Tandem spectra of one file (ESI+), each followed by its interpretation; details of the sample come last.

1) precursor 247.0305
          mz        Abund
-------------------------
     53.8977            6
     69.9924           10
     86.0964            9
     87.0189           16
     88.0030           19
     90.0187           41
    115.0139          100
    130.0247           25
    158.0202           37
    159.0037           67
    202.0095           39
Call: C6H7N4O7+ fits the precursor and fragments; [M+H]+ of C6H6N4O7. Structure not assigned. It comes off at 7.2 min.
Peak assignments: 202.0095 = C5H4N3O6+ loss of CH3NO; 159.0037 = C4H3N2O5+ loss of C2H4N2O2; 158.0202 = C4H4N3O4+ loss of C2H3NO3; 130.0247 = C3H4N3O3+; 115.0139 = C3H3N2O3+; 90.0187 = C2H4NO3+; 88.0030 = C2H2NO3+; 87.0189 = C2H3N2O2+; 69.9924 = C2NO2+

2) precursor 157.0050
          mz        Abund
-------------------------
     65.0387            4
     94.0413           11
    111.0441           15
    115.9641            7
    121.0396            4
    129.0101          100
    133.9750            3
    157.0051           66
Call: Likely formula C7H5ClO2 ([M+H]+, ion C7H6ClO2+). It comes off at 7.5 min.
Peak assignments: 157.0051 = C7H6ClO2+ precursor; 129.0101 = C6H6ClO+ loss of CO; 94.0413 = C6H6O+•; 65.0387 = C5H5+ loss of C2HClO2

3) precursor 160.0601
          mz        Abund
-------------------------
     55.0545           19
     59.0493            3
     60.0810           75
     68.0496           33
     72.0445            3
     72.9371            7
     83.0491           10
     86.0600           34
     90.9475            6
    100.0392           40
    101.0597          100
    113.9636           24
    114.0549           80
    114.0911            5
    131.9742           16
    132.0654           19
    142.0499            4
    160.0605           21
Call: Ion formula probably C6H10NO4+. It comes off at 2.6 min.
Peak assignments: 160.0605 = C6H10NO4+ precursor; 132.0654 = C5H10NO3+ loss of CO; 114.0549 = C5H8NO2+ loss of CH2O2; 101.0597 = C5H9O2+ loss of CHNO2; 100.0392 = C4H6NO2+ loss of C2H4O2; 86.0600 = C4H8NO+ loss of C2H2O3; 83.0491 = C5H7O+ loss of CH3NO3; 68.0496 = C4H6N+ loss of C2H4O4; 60.0810 = C3H10N+ loss of C3O4; 55.0545 = C4H7+

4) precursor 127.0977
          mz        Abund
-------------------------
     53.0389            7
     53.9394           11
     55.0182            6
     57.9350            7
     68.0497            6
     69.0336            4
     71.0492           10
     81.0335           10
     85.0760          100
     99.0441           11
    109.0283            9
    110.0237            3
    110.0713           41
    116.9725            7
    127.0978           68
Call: Likely formula C5H10N4 ([M+H]+, ion C5H11N4+). It comes off at 3.0 min.
Structure candidates for C5H10N4 [M+H]+, most likely first: 2-(3-cyanopropyl)guanidine, N#CCCCN=C(N)N (32%); N=C(N)N1CCCC1=N (in silico) (6%); 5-methyl-4,5-dihydropyrimidine-2,6-diamine, CC1CN=C(N)N=C1N (4%); not listed (58%)
Peak assignments: 127.0978 = C5H11N4+ precursor; 110.0713 = C5H8N3+ loss of NH3; 85.0760 = C4H9N2+ loss of CH2N2; 68.0497 = C4H6N+ loss of CH5N3

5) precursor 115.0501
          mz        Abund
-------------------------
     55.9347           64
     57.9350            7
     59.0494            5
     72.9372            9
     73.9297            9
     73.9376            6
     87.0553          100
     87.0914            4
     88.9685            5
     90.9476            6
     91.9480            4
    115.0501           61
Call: Likely formula C4H6N2O2 ([M+H]+, ion C4H7N2O2+). It comes off at 3.9 min.
Structure candidates for C4H6N2O2 [M+H]+, most likely first: 2,5-Diketopiperazine, OC1=NCC(O)=NC1 (7%); Dioxy-creatinine, CN1CC(O)=NC1=O (7%); not listed (86%)
Peak assignments: 115.0501 = C4H7N2O2+ precursor; 87.0553 = C3H7N2O+ loss of CO; 59.0494 = C3H7O+ loss of CN2O

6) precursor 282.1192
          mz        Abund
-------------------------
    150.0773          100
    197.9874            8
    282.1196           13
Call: The ion is C11H16N5O4+. It comes off at 3.1 min.
Peak assignments: 282.1196 = C11H16N5O4+ precursor; 150.0773 = C6H8N5+

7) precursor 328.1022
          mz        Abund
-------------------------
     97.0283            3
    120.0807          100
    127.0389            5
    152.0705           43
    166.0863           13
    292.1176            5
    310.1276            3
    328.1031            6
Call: Ion formula probably C14H18NO8+. It comes off at 7.4 min.
Peak assignments: 328.1031 = C14H18NO8+ precursor; 166.0863 = C9H12NO2+; 152.0705 = C8H10NO2+; 127.0389 = C6H7O3+; 120.0807 = C8H10N+

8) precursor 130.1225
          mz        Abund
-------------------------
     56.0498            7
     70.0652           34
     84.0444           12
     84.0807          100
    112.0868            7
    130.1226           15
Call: Likely formula C7H15NO ([M+H]+, ion C7H16NO+). It comes off at 2.7 min.
Peak assignments: 130.1226 = C7H16NO+ precursor; 84.0807 = C5H10N+ loss of C2H6O; 70.0652 = C4H8N+ loss of C3H8O; 56.0498 = C3H6N+ loss of C4H10O

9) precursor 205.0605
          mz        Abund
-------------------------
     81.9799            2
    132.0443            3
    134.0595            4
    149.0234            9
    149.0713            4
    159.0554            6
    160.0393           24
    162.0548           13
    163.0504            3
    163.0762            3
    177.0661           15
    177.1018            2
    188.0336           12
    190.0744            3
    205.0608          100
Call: Likely formula C10H8N2O3 ([M+H]+, ion C10H9N2O3+). It comes off at 7.5 min.
Peak assignments: 205.0608 = C10H9N2O3+ precursor; 188.0336 = C10H6NO3+ loss of NH3; 177.0661 = C9H9N2O2+ loss of CO; 163.0504 = C8H7N2O2+ loss of C2H2O; 162.0548 = C9H8NO2+ loss of HNCO; 160.0393 = C9H6NO2+ loss of CH3NO; 159.0554 = C9H7N2O+ loss of CH2O2; 149.0713 = C8H9N2O+ loss of C2O2; 149.0234 = C8H5O3+ loss of C2H4N2; 134.0595 = C8H8NO+ loss of C2HNO2; 132.0443 = C8H6NO+ loss of C2H3NO2

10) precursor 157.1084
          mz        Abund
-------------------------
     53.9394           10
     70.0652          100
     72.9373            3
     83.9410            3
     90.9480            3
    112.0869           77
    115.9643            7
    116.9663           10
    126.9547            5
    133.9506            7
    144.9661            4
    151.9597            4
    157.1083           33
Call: The ion is C6H13N4O+. Class: Carboxylic acids and derivatives. It comes off at 3.0 min.
Structure candidates, most likely first: Arginine, NC(N)=NCCCC(N)C(=O)O as [M+H-H2O]+ (30%); 1-carbamimidoylpyrrolidine-2-carboxamide, N=C(N)N1CCCC1C(N)=O as [M+H]+ (5%); not listed (65%)
Peak assignments: 157.1083 = C6H13N4O+ precursor; 112.0869 = C5H10N3+ loss of CH3NO; 70.0652 = C4H8N+ loss of C2H5N3O

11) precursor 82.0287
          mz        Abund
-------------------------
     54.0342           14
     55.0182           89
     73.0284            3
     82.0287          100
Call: The ion is C4H4NO+. It comes off at 2.6 min.
Peak assignments: 82.0287 = C4H4NO+ precursor; 55.0182 = C3H3O+ loss of HCN; 54.0342 = C3H4N+ loss of CO

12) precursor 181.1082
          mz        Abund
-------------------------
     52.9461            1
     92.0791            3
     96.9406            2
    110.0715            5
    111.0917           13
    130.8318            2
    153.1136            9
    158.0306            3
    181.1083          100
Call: The ion is C8H13N4O+. It comes off at 3.7 min.
Peak assignments: 181.1083 = C8H13N4O+ precursor; 153.1136 = C7H13N4+ loss of CO; 111.0917 = C6H11N2+ loss of C2H2N2O; 110.0715 = C5H8N3+ loss of C3H5NO

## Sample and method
Organism or sample type: Homo sapiens
Run details: method: LC-MS/MS positive, data-dependent MS2 setting IE1; material: serum (reference material SRM 971)
Data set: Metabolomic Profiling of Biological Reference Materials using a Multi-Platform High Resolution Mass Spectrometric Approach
